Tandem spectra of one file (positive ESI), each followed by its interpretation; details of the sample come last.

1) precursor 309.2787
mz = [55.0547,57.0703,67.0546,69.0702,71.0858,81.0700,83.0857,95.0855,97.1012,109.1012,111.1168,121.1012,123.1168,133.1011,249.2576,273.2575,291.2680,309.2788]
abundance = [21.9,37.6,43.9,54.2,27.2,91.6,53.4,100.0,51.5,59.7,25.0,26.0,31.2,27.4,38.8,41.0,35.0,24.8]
annotation = ["C4H7+","C4H9+","C5H7+","C5H9+","C5H11+","C6H9+","C6H11+","C7H11+","C7H13+","C8H13+","C8H15+","","C9H15+","C10H13+","C18H33+ loss of C2H4O2","C20H33+ loss of 2 H2O","C20H35O+ loss of H2O","C20H37O2+ (precursor)"]
Annotation: The ion is C20H37O2+. Confidence 1.00. Eluted at 6.5 min.

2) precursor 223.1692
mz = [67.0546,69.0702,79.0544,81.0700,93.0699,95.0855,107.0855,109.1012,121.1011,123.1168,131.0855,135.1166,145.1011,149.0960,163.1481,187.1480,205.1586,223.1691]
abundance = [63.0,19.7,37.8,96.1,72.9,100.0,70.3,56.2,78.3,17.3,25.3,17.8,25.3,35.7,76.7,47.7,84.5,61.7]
annotation = ["C5H7+","C5H9+","C6H7+","C6H9+","C7H9+","C7H11+","C8H11+","C8H13+","","C9H15+","","C10H15+ loss of C4H8O2","C11H13+ loss of C3H10O2","C10H13O+ loss of C4H10O","C12H19+ loss of C2H4O2","C14H19+ loss of 2 H2O","C14H21O+ loss of H2O","C14H23O2+ (precursor)"]
Annotation: The ion is C14H23O2+. Confidence 1.00. Eluted at 6.5 min.

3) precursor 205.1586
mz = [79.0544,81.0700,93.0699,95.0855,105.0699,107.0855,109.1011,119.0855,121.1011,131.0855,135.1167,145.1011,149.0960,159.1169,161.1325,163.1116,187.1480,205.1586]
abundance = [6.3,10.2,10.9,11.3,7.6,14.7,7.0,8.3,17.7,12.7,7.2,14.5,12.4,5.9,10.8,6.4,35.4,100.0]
annotation = ["C6H7+","C6H9+","C7H9+","C7H11+","C8H9+","C8H11+ loss of C6H10O","C8H13+ loss of C6H8O","C9H11+ loss of C5H10O","","C10H11+ loss of C4H10O","C10H15+ loss of C4H6O","C11H13+ loss of C3H8O","C10H13O+ loss of C4H8","C12H15+ loss of C2H6O","C12H17+ loss of C2H4O","C11H15O+ loss of C3H6","C14H19+ loss of H2O","C14H21O+ (precursor)"]
Annotation: The ion is C14H21O+. Confidence 1.00. Possibly an in-source product of scan 2. Eluted at 6.5 min.

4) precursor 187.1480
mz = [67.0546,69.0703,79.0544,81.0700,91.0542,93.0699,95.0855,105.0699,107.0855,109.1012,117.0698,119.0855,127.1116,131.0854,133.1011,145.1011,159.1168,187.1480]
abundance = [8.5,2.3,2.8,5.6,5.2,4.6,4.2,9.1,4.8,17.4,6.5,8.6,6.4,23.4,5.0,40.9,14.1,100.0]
annotation = ["C5H7+","C5H9+","C6H7+","C6H9+","C7H7+ loss of C7H12","C7H9+ loss of C7H10","C7H11+ loss of C7H8","C8H9+ loss of C6H10","C8H11+ loss of C6H8","C8H13+ loss of C6H6","C9H9+ loss of C5H10","C9H11+ loss of C5H8","","C10H11+ loss of C4H8","C10H13+ loss of C4H6","C11H13+ loss of C3H6","C12H15+ loss of C2H4","C14H19+ (precursor)"]
Annotation: The ion is C14H19+. Confidence 1.00. Eluted at 6.5 min.

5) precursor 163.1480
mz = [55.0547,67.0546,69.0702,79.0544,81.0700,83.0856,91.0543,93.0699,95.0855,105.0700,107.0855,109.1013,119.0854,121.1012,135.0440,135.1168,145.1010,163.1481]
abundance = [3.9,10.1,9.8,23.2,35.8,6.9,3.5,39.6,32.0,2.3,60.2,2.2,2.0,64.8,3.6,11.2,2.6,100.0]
annotation = ["C4H7+","C5H7+ loss of C7H12","C5H9+ loss of C7H10","C6H7+ loss of C6H12","C6H9+ loss of C6H10","C6H11+ loss of C6H8","C7H7+ loss of C5H12","C7H9+ loss of C5H10","C7H11+ loss of C5H8","","C8H11+ loss of C4H8","","","","","C10H15+ loss of C2H4","","C12H19+ (precursor)"]
Annotation: The ion is C12H19+. Confidence 1.00. Eluted at 6.5 min.

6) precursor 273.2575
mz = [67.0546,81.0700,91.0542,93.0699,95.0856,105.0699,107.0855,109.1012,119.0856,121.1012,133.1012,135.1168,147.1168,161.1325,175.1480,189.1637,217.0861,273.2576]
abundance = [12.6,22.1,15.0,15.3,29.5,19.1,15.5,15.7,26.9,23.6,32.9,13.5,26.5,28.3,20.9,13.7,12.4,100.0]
annotation = ["C5H7+","C6H9+","C7H7+","C7H9+","C7H11+","C8H9+","C8H11+","C8H13+","C9H11+","","C10H13+","C10H15+","C11H15+","C12H17+","C13H19+ loss of C7H14","C14H21+ loss of C6H12","","C20H33+ (precursor)"]
Annotation: The ion is C20H33+. Confidence 1.00. Eluted at 6.5 min.

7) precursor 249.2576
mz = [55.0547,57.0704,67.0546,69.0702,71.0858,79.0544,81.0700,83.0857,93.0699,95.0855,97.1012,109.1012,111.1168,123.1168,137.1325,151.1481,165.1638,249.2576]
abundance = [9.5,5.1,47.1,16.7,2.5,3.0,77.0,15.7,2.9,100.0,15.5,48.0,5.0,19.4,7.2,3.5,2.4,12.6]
annotation = ["C4H7+","C4H9+","C5H7+","C5H9+","","","C6H9+","C6H11+","","C7H11+","C7H13+","C8H13+","C8H15+","C9H15+","C10H17+","","","C18H33+ (precursor)"]
Annotation: The ion is C18H33+. Confidence 1.00. Eluted at 6.5 min.

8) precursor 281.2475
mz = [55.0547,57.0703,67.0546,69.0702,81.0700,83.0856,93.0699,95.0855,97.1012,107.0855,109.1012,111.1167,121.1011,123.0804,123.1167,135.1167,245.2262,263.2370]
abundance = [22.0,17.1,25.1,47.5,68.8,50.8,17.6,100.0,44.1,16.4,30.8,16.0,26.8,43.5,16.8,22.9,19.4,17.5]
annotation = ["C4H7+","C4H9+","C5H7+","C5H9+","C6H9+","C6H11+","C7H9+","C7H11+","C7H13+","C8H11+","C8H13+","C8H15+","","C8H11O+","C9H15+","C10H15+","C18H29+ loss of 2 H2O","C18H31O+ loss of H2O"]
Annotation: The ion is C18H33O2+. Confidence 1.00. Eluted at 6.5 min.

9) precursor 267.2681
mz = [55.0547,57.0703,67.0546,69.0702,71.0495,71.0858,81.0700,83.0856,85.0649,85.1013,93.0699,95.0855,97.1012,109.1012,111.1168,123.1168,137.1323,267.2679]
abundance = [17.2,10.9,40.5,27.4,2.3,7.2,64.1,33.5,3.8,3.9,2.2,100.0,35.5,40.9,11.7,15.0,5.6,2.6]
annotation = ["C4H7+","C4H9+","C5H7+","C5H9+","","C5H11+","C6H9+","C6H11+","","","","C7H11+","C7H13+","C8H13+","C8H15+","C9H15+","C10H17+","C18H35O+ (precursor)"]
Annotation: The ion is C18H35O+. Confidence 1.00. Eluted at 6.5 min.

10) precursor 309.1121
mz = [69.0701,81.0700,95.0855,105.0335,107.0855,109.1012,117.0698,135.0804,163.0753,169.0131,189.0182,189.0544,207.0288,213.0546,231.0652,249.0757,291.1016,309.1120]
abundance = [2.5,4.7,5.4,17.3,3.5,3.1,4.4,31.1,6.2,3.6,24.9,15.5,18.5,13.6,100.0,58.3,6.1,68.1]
annotation = ["","C6H9+","C7H11+","C7H5O+","","","C9H9+","C9H11O+","C10H11O2+","","","C11H9O3+","","C13H9O3+ loss of C6H8O","C13H11O4+ loss of C6H6","","C19H15O3+ loss of H2O","C19H17O4+ (precursor)"]
Annotation: C19H17O4+; most likely C19H16O4 as [M+H]+. No structure assigned. Confidence 0.98. Eluted at 6.5 min.

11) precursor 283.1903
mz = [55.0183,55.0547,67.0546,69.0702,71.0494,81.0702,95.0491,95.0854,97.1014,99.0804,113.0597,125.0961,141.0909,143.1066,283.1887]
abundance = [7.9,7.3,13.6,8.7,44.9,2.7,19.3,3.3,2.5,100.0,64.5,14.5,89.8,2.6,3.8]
annotation = ["C3H3O+","C4H7+","C5H7+","C5H9+","C4H7O+","","C6H7O+","","","C6H11O+","C6H9O2+","C8H13O+","C8H13O2+","","C16H27O4+ (precursor)"]
Annotation: Tentative composition C16H27O4+. Confidence 0.70. Eluted at 6.6 min.

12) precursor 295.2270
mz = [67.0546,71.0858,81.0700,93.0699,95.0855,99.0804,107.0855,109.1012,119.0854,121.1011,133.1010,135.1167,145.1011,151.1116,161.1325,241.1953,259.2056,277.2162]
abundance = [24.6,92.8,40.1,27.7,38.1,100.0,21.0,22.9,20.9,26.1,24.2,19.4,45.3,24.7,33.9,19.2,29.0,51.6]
annotation = ["C5H7+","C5H11+","C6H9+","C7H9+","C7H11+","C6H11O+","C8H11+","C8H13+","C9H11+","","C10H13+","C10H15+","C11H13+","C10H15O+","C12H17+","C18H25+ loss of 3 H2O","C18H27O+ loss of 2 H2O","C18H29O2+ loss of H2O"]
Annotation: The ion is C18H31O3+. Confidence 1.00. Eluted at 6.6 min.

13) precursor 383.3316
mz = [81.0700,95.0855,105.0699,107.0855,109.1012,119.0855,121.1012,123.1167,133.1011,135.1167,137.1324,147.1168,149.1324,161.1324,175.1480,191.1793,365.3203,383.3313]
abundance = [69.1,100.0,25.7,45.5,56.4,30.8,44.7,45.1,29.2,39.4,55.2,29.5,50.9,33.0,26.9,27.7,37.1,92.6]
annotation = ["C6H9+","C7H11+","C8H9+","C8H11+","C8H13+","C9H11+","","C9H15+","C10H13+","C10H15+","C10H17+","C11H15+","C11H17+","C12H17+","C13H19+","C14H23+","C27H41+ loss of H2O","C27H43O+ (precursor)"]
Annotation: The ion is C27H43O+. Confidence 1.00. Eluted at 6.6 min.

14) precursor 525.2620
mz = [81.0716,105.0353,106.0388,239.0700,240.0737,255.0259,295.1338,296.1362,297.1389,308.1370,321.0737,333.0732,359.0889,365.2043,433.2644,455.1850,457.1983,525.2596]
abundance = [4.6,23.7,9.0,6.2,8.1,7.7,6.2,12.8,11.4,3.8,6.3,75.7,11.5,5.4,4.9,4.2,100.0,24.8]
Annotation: No annotation. Eluted at 6.6 min.

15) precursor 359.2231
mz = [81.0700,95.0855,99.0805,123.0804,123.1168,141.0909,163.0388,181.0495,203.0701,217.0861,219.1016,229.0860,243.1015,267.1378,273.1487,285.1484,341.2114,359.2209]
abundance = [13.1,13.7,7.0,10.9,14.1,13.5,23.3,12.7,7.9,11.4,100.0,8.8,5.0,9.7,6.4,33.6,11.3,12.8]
annotation = ["C6H9+","C7H11+","C6H11O+","C8H11O+","C9H15+","C8H13O2+","C9H7O3+","C9H9O4+","C12H11O3+","C13H13O3+","C13H15O3+","C14H13O3+","C15H15O3+","","C17H21O3+ loss of C5H10O","C18H21O3+ loss of C4H10O","C22H29O3+ loss of H2O","C22H31O4+ (precursor)"]
Annotation: The ion is C22H31O4+. Confidence 1.00. Eluted at 6.7 min.

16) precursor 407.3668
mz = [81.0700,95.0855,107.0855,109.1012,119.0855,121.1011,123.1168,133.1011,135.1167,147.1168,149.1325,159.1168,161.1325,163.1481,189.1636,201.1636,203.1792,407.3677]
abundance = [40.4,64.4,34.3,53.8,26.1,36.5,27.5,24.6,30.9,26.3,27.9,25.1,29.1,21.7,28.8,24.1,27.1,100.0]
annotation = ["C6H9+","C7H11+","C8H11+","C8H13+","C9H11+","","C9H15+","C10H13+","C10H15+","C11H15+","C11H17+","C12H15+","C12H17+","C12H19+","C14H21+","C15H21+","C15H23+","C30H47+ (precursor)"]
Annotation: The ion is C30H47+. Confidence 0.97. Eluted at 6.7 min.

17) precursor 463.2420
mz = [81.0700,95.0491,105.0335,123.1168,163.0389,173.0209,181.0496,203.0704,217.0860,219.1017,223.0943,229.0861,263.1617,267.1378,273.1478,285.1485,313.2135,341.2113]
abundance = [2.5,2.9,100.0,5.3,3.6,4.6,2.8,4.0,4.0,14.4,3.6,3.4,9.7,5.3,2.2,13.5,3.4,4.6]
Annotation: Not annotated. Eluted at 6.7 min.

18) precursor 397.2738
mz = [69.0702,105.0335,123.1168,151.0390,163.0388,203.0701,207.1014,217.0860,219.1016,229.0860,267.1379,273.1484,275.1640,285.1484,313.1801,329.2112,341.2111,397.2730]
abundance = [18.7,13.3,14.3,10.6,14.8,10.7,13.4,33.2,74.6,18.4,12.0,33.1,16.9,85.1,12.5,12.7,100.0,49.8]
annotation = ["C5H9+","C7H5O+","C9H15+","C8H7O3+","C9H7O3+","C12H11O3+","C12H15O3+","C13H13O3+","C13H15O3+","C14H13O3+","C18H19O2+","C17H21O3+","C17H23O3+","C18H21O3+","C20H25O3+ loss of C6H12","C21H29O3+ loss of C5H8","C22H29O3+ loss of C4H8","C26H37O3+ (precursor)"]
Annotation: Tentative composition C26H37O3+. Confidence 0.85. Eluted at 6.8 min.

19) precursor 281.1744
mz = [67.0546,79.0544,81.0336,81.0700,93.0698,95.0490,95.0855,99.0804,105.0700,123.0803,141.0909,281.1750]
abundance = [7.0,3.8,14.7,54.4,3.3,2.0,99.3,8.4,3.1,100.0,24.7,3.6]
annotation = ["C5H7+","","C5H5O+","C6H9+","","","C7H11+","C6H11O+","","C8H11O+","C8H13O2+","C16H25O4+ (precursor)"]
Annotation: The ion is C16H25O4+. Confidence 1.00. Eluted at 6.8 min.

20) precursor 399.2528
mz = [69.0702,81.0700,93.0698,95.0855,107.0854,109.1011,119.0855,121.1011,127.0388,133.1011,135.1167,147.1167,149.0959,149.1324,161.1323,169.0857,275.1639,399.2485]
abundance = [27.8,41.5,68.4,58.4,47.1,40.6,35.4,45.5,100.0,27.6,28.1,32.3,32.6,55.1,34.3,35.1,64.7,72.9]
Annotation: Unknown. Eluted at 6.8 min.

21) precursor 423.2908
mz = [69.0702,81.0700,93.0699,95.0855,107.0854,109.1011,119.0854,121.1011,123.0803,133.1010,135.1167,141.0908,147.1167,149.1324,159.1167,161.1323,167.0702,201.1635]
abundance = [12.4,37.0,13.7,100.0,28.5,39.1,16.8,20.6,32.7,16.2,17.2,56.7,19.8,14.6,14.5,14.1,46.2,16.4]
annotation = ["C5H9+","C6H9+","C7H9+","C7H11+","C8H11+","C8H13+","C9H11+","","C8H11O+","C10H13+","C10H15+","C8H13O2+","C11H15+","C11H17+","C12H15+","C12H17+","C9H11O3+","C15H21+"]
Annotation: The ion is C28H39O3+. Confidence 0.98. Eluted at 6.8 min.

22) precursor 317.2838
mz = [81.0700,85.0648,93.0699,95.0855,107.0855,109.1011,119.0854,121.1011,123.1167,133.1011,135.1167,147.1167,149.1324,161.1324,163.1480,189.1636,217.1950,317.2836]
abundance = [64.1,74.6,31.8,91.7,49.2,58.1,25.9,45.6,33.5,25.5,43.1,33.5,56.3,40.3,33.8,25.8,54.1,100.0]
annotation = ["C6H9+","C5H9O+","C7H9+","C7H11+","C8H11+","C8H13+","C9H11+","","C9H15+","C10H13+","C10H15+","C11H15+","C11H17+","C12H17+","C12H19+","C14H21+","C16H25+","C22H37O+ (precursor)"]
Annotation: The ion is C22H37O+. Confidence 0.99. Eluted at 6.9 min.

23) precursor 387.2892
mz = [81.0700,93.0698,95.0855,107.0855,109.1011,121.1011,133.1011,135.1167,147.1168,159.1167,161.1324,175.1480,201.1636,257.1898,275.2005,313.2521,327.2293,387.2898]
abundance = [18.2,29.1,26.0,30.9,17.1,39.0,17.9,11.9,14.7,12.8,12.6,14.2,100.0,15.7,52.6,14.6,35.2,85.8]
annotation = ["C6H9+","C7H9+","C7H11+","C8H11+","C8H13+","","C10H13+","C10H15+","C11H15+","C12H15+","C12H17+","C13H19+","C15H21+","C18H25O+","C18H27O2+","C22H33O+ loss of C3H6O2","","C25H39O3+ (precursor)"]
Annotation: The ion is C25H39O3+. Confidence 0.99. Eluted at 6.9 min.

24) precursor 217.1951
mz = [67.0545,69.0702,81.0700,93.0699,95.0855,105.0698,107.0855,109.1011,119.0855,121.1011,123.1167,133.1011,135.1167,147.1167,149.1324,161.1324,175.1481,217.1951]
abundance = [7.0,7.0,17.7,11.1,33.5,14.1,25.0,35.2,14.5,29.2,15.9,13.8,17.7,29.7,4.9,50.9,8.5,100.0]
annotation = ["C5H7+","C5H9+","C6H9+","C7H9+","C7H11+","C8H9+","C8H11+","C8H13+","C9H11+ loss of C7H14","","C9H15+ loss of C7H10","C10H13+ loss of C6H12","C10H15+ loss of C6H10","C11H15+ loss of C5H10","C11H17+ loss of C5H8","C12H17+ loss of C4H8","C13H19+ loss of C3H6","C16H25+ (precursor)"]
Annotation: The ion is C16H25+. Confidence 1.00. Eluted at 6.9 min.

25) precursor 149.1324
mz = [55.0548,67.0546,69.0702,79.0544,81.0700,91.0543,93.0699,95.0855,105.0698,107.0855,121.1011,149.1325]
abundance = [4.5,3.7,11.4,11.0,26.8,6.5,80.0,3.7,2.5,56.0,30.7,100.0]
annotation = ["C4H7+ loss of C7H10","C5H7+ loss of C6H10","C5H9+ loss of C6H8","C6H7+ loss of C5H10","C6H9+ loss of C5H8","C7H7+ loss of C4H10","C7H9+ loss of C4H8","C7H11+ loss of C4H6","","C8H11+ loss of C3H6","","C11H17+ (precursor)"]
Annotation: The ion is C11H17+. Confidence 1.00. Eluted at 6.9 min.

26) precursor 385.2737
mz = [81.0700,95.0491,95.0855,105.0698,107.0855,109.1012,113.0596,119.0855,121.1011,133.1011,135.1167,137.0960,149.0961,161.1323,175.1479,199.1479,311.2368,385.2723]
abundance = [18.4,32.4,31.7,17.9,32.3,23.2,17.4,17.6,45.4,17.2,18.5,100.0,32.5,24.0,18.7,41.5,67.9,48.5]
annotation = ["C6H9+","C6H7O+","C7H11+","C8H9+","C8H11+","C8H13+","C6H9O2+","C9H11+","","C10H13+","C10H15+","C9H13O+","C10H13O+","C12H17+","C13H19+","C15H19+","C22H31O+ loss of C3H6O2","C25H37O3+ (precursor)"]
Annotation: The ion is C25H37O3+. Confidence 0.99. Eluted at 6.9 min.

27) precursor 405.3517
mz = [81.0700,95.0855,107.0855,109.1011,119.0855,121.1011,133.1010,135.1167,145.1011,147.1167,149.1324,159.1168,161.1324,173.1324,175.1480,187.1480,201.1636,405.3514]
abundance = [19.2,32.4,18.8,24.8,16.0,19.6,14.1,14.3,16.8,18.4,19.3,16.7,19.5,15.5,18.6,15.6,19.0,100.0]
annotation = ["C6H9+","C7H11+","C8H11+","C8H13+","C9H11+","","C10H13+","C10H15+","C11H13+","C11H15+","C11H17+","C12H15+","C12H17+","C13H17+","C13H19+","C14H19+","C15H21+","C30H45+ (precursor)"]
Annotation: The ion is C30H45+. Confidence 0.98. Eluted at 6.9 min.

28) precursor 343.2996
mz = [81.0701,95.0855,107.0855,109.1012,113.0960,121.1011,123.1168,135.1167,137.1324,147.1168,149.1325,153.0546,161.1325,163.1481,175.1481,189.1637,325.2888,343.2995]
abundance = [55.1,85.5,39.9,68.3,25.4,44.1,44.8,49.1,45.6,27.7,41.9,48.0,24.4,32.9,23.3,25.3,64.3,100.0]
annotation = ["C6H9+","C7H11+","C8H11+","C8H13+","","","C9H15+","C10H15+","C10H17+","C11H15+","C11H17+","","C12H17+","C12H19+","C13H19+","C14H21+","C24H37+ loss of H2O","C24H39O+ (precursor)"]
Annotation: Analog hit: 24(S)-hydroxycholesterol | CC(C)C(O)CCC(C)C1CCC2C3CC=C4CC(O)CCC4(C)C3CCC12C | [M+H-H2O]+ | delta -42.0470 | -C3H6. 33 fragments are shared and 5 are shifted. That gives C24H39O+. Treat the relationship as a lead only. Eluted at 6.9 min.

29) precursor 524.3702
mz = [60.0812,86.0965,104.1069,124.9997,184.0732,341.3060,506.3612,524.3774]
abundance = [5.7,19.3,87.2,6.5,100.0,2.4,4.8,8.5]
annotation = ["C3H10N+","C5H12N+","C5H14NO+","C2H6O4P+","C5H15NO4P+","","C26H53NO6P+ loss of H2O",""]
Annotation: Fragments are those of a lysophosphatidylcholine. Mass fits LPC 18:0, C26H54NO7P, as [M+H]+. Eluted at 6.9 min.

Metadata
Source given for the study: environmental samples
Mass spectrometer: Q Exactive
Method: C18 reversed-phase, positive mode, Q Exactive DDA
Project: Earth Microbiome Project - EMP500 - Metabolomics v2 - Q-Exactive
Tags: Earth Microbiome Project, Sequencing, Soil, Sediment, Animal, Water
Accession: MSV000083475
